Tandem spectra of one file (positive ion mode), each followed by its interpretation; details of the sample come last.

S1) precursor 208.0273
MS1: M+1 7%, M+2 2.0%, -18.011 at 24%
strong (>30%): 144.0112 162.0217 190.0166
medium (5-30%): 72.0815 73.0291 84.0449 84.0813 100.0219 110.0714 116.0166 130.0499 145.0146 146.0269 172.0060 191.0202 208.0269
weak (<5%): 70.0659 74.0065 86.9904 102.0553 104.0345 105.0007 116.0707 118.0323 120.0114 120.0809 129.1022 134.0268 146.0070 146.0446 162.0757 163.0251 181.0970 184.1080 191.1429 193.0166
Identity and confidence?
Ion formula C6H10NO5S+; adduct and structure open. Likely class: Carboxylic acids and derivatives. RT 652 s. Collision energy 30.
Annotated peaks: 70.0659 C4H8N+ (C2H2O5S lost) | 72.0815 C4H10N+ (C2O5S lost) | 73.0291 C3H5O2+ (C3H5NO3S lost) | 84.0449 C4H6NO+ (C2H4O4S lost) | 84.0813 C5H10N+ (CO5S lost) | 100.0219 C4H6NS+ (C2H4O5 lost) | 102.0553 C4H8NO2+ (C2H2O3S lost) | 116.0166 C4H6NOS+ (C2H4O4 lost) | 130.0499 C5H8NO3+ (CH2O2S lost) | 144.0112 C5H6NO2S+ (CH2O2 + H2O lost) | 146.0269 C5H8NO2S+ (CH2O3 lost) | 162.0217 C5H8NO3S+ (CH2O2 lost) | 172.0060 C6H6NO3S+ (2 H2O lost) | 190.0166 C6H8NO4S+ (H2O lost) | 208.0269 C6H10NO5S+ (precursor)

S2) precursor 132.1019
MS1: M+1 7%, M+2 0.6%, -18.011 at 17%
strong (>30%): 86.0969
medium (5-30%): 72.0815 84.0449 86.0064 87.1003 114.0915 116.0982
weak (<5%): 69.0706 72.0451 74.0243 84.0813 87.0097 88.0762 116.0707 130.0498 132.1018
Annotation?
C6H14NO2+; most likely C6H13NO2 as [M+H]+. No structure assigned. Likely class: Carboxylic acids and derivatives. RT 652 s. Collision energy 30.
Possible structures for C6H13NO2 [M+H]+ (probability): Leucine, CC(C)CC(N)C(=O)O 0.30 | Isoleucine, CCC(C)C(N)C(=O)O 0.05 | none of these 0.65
Annotated peaks: 72.0815 C4H10N+ (C2H4O2 lost) | 84.0449 C4H6NO+ (C2H8O lost) | 86.0969 C5H12N+ (CH2O2 lost) | 114.0915 C6H12NO+ (H2O lost) | 132.1018 C6H14NO2+ (precursor)

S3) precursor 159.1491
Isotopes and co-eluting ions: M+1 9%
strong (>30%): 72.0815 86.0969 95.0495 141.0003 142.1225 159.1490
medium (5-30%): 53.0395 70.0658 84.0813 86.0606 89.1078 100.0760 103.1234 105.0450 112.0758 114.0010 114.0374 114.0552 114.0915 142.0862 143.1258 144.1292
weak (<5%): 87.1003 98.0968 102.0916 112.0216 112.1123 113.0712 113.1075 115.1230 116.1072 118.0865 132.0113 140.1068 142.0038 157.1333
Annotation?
Ion formula C8H19N2O+; adduct and structure open. RT 653 s. Collision energy 30.
Annotated peaks: 53.0395 C4H5+ (C4H14N2O lost) | 70.0658 C4H8N+ (C4H11NO lost) | 72.0815 C4H10N+ (C4H9NO lost) | 84.0813 C5H10N+ (C3H9NO lost) | 86.0606 C4H8NO+ (C4H11N lost) | 86.0969 C5H12N+ (C3H7NO lost) | 89.1078 C4H13N2+ (C4H6O lost) | 98.0968 C6H12N+ (C2H7NO lost) | 100.0760 C5H10NO+ (C3H9N lost) | 103.1234 C5H15N2+ (C3H4O lost) | 112.1123 C7H14N+ (CH5NO lost) | 113.1075 C6H13N2+ (C2H6O lost) | 114.0915 C6H12NO+ (C2H7N lost) | 115.1230 C6H15N2+ (C2H4O lost) | 142.1225 C8H16NO+ (NH3 lost) | 159.1490 C8H19N2O+ (precursor)

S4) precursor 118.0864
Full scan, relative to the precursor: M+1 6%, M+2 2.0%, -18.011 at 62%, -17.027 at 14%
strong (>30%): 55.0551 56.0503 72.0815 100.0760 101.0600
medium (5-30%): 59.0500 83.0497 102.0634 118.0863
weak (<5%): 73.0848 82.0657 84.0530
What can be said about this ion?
C5H11NO2, [M+H]+: 5-aminopentanoate or an isomer (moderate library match). NCCCCC(=O)O Ambiguous: 3-Amino-2,2-dimethylpropanoic acid (CC(C)(CN)C(=O)O) fits too. Class: Organic acids and derivatives > Carboxylic acids and derivatives. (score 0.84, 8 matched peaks). RT 654 s. Collision energy 30.
Annotated peaks: 55.0551 C4H7+ (CH5NO2 lost) | 56.0503 C3H6N+ (C2H6O2 lost) | 59.0500 C3H7O+ (C2H5NO lost) | 72.0815 C4H10N+ (CH2O2 lost) | 82.0657 C5H8N+ (2 H2O lost) | 83.0497 C5H7O+ (H2O + NH3 lost) | 100.0760 C5H10NO+ (H2O lost) | 101.0600 C5H9O2+ (NH3 lost) | 118.0863 C5H12NO2+ (precursor)

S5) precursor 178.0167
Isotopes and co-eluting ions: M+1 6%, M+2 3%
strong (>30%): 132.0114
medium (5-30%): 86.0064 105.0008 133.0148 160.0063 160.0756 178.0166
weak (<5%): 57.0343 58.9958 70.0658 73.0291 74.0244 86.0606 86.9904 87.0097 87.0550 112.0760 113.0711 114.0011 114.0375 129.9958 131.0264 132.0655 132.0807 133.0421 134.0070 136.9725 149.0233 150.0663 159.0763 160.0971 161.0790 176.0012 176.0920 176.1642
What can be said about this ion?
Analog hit: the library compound | CC(NC(CS)C(=O)O)C(=O)O | [M+H]+ | delta -16.0313 | -CH4. (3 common, 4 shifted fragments) That gives C5H7NO4S ([M+H]+). Treat the relationship as a lead only. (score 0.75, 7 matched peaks). RT 655 s. Collision energy 30.
Annotated peaks: 58.9958 C2H3S+ (C3H5NO4 lost) | 74.0244 C2H4NO2+ (C3H4O2S lost) | 86.0064 C3H4NS+ (C2H4O4 lost) | 86.9904 C3H3OS+ (C2H5NO3 lost) | 105.0008 C3H5O2S+ (C2H3NO2 lost) | 132.0114 C4H6NO2S+ (CH2O2 lost) | 178.0166 C5H8NO4S+ (precursor)

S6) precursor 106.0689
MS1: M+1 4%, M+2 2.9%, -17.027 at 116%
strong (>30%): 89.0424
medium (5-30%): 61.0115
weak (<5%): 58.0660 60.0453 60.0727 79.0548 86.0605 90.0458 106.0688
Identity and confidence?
Ion formula C4H12NS+; adduct and structure open. Likely class: Thioethers. RT 657 s. Collision energy 30.
Annotated peaks: 58.0660 C3H8N+ (CH4S lost) | 61.0115 C2H5S+ (C2H7N lost) | 89.0424 C4H9S+ (NH3 lost) | 106.0688 C4H12NS+ (precursor)

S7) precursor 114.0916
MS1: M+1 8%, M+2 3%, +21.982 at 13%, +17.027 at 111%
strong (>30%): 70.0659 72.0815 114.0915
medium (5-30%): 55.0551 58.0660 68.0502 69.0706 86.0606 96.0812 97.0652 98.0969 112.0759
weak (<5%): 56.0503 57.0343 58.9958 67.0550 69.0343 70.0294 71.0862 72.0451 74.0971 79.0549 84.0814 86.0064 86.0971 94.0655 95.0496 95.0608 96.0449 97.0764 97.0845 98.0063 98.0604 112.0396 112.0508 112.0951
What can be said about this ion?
Ion formula C6H12NO+; adduct and structure open. RT 657 s. Collision energy 30.
Annotated peaks: 55.0551 C4H7+ (C2H5NO lost) | 56.0503 C3H6N+ (C3H6O lost) | 58.0660 C3H8N+ (C3H4O lost) | 68.0502 C4H6N+ (C2H6O lost) | 69.0706 C5H9+ (CH3NO lost) | 70.0659 C4H8N+ (C2H4O lost) | 72.0451 C3H6NO+ (C3H6 lost) | 72.0815 C4H10N+ (C2H2O lost) | 79.0549 C6H7+ (H2O + NH3 lost) | 84.0814 C5H10N+ (CH2O lost) | 86.0606 C4H8NO+ (C2H4 lost) | 96.0812 C6H10N+ (H2O lost) | 97.0652 C6H9O+ (NH3 lost) | 98.0604 C5H8NO+ (CH4 lost) | 114.0915 C6H12NO+ (precursor)

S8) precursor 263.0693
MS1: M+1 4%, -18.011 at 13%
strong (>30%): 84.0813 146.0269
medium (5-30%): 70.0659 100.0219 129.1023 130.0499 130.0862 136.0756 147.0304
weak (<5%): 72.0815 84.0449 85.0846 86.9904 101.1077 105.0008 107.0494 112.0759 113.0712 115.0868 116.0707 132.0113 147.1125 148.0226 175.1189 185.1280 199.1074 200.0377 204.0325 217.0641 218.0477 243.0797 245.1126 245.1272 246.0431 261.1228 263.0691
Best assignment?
C9H15N2O5S+; most likely C9H14N2O5S as [M+H]+. No structure assigned. Likely class: Carboxylic acids and derivatives. RT 657 s. Collision energy 30.
Annotated peaks: 70.0659 C4H8N+ (C5H7NO5S lost) | 84.0813 C5H10N+ (C4H5NO5S lost) | 100.0219 C4H6NS+ (C5H9NO5 lost) | 129.1023 C6H13N2O+ (C3H2O4S lost) | 130.0499 C5H8NO3+ (C4H7NO2S lost) | 130.0862 C6H12NO2+ (C3H3NO3S lost) | 136.0756 C8H10NO+ (CH5NO4S lost) | 146.0269 C5H8NO2S+ (C4H7NO3 lost) | 263.0691 C9H15N2O5S+ (precursor)

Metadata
Species: Mus musculus gut microbiota
MS platform: Thermo Q Exactive Orbitrap
Study design: Fecal microbiota from mice were cultured anaerobically with 13C-labelled inulin or 13C-cellulose to trace fiber-derived metabolites. The design pairs each mouse sample across the two fibers, and the culture medium was analysed by stable isotope-resolved metabolomics.
Sample: method: HILIC positive mode; time: 24 h; material: culture medium of fecal microbiota; dose: 4 g/L; treatment: 13C-cellulose
Title: Analysis of metabolites in gut microbioal culture media and microbial cells
